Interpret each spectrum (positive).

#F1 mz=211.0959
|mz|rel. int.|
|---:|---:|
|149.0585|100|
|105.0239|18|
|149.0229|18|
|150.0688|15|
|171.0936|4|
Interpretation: Likely formula C11H14O4 ([M+H]+, ion C11H15O4+). (p = 0.91). It comes off at 5.9 min.
Structure candidates for C11H14O4 [M+H]+, most likely first: 2-hydroxyethyl 4-ethoxybenzoate, CCOc1ccc(C(=O)OCCO)cc1 (in silico) 11%; 2-(2-Hydroxyethoxy)ethyl benzoate, O=C(OCCOCCO)c1ccccc1 7%; none of these 82%
Assigned peaks: 149.0229 C8H5O3+ loss of C3H10O; 149.0585 C9H9O2+ loss of C2H6O2

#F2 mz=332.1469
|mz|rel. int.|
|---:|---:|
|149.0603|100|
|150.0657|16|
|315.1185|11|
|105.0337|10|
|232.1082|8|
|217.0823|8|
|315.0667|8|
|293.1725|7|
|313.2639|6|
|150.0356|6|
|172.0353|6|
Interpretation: C18H18O5, seen as [M+NH4]+; assigned to Diethylene glycol dibenzoate, O=C(OCCOCCOC(=O)c1ccccc1)c1ccccc1. (p = 0.94). It comes off at 7.1 min.
Structure candidates for C18H18O5 [M+NH4]+, most likely first: Diethylene glycol dibenzoate, O=C(OCCOCCOC(=O)c1ccccc1)c1ccccc1 94%; none of these 6%
Assigned peaks: 105.0337 C7H5O+ benzoyl; 149.0603 C9H9O2+ loss of C9H13NO3

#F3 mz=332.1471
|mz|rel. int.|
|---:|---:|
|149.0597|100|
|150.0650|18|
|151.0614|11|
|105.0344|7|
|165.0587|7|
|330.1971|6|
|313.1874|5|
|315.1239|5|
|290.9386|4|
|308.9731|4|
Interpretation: C18H18O5, seen as [M+NH4]+; assigned to Diethylene glycol dibenzoate, O=C(OCCOCCOC(=O)c1ccccc1)c1ccccc1. (p = 0.95). It comes off at 2.5 min.
Structure candidates for C18H18O5 [M+NH4]+, most likely first: Diethylene glycol dibenzoate, O=C(OCCOCCOC(=O)c1ccccc1)c1ccccc1 95%; none of these 5%
Assigned peaks: 105.0344 C7H5O+ benzoyl; 149.0597 C9H9O2+ loss of C9H13NO3; 315.1239 C18H19O5+ loss of NH3

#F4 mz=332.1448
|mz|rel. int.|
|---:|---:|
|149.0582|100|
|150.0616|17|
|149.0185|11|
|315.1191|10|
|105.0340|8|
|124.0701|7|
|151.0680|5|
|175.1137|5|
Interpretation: C18H18O5, seen as [M+NH4]+; assigned to Diethylene glycol dibenzoate, O=C(OCCOCCOC(=O)c1ccccc1)c1ccccc1. (p = 0.94). It comes off at 5.9 min.
Structure candidates for C18H18O5 [M+NH4]+, most likely first: Diethylene glycol dibenzoate, O=C(OCCOCCOC(=O)c1ccccc1)c1ccccc1 94%; none of these 6%
Assigned peaks: 105.0340 C7H5O+ benzoyl; 149.0582 C9H9O2+ loss of C9H13NO3; 175.1137 C12H15O+ loss of C6H7NO4; 315.1191 C18H19O5+ loss of NH3

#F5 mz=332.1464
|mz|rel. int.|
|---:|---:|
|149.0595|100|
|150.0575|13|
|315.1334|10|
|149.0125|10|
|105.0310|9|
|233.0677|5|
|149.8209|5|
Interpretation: C18H18O5, seen as [M+NH4]+; assigned to Diethylene glycol dibenzoate, O=C(OCCOCCOC(=O)c1ccccc1)c1ccccc1. (p = 0.96). It comes off at 5.4 min.
Structure candidates for C18H18O5 [M+NH4]+, most likely first: Diethylene glycol dibenzoate, O=C(OCCOCCOC(=O)c1ccccc1)c1ccccc1 96%; none of these 4%
Assigned peaks: 149.0595 C9H9O2+ loss of C9H13NO3

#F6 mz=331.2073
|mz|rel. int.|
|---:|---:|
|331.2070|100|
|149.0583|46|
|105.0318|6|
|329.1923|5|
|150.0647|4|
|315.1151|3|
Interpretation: Likely formula C15H32O6 ([M+Na]+, ion C15H32NaO6+). Class: Organooxygen compounds. This ion alone may not settle the call. (p = 0.91). It comes off at 3.3 min.

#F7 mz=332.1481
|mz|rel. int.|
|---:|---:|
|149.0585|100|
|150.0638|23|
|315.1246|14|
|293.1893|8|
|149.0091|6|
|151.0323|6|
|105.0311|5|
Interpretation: C18H18O5, seen as [M+NH4]+; assigned to Diethylene glycol dibenzoate, O=C(OCCOCCOC(=O)c1ccccc1)c1ccccc1. (p = 0.95). It comes off at 4.3 min.
Structure candidates for C18H18O5 [M+NH4]+, most likely first: Diethylene glycol dibenzoate, O=C(OCCOCCOC(=O)c1ccccc1)c1ccccc1 95%; none of these 5%
Assigned peaks: 149.0585 C9H9O2+ loss of C9H13NO3; 315.1246 C18H19O5+ loss of NH3

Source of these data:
Mass spectrometer: maXis
This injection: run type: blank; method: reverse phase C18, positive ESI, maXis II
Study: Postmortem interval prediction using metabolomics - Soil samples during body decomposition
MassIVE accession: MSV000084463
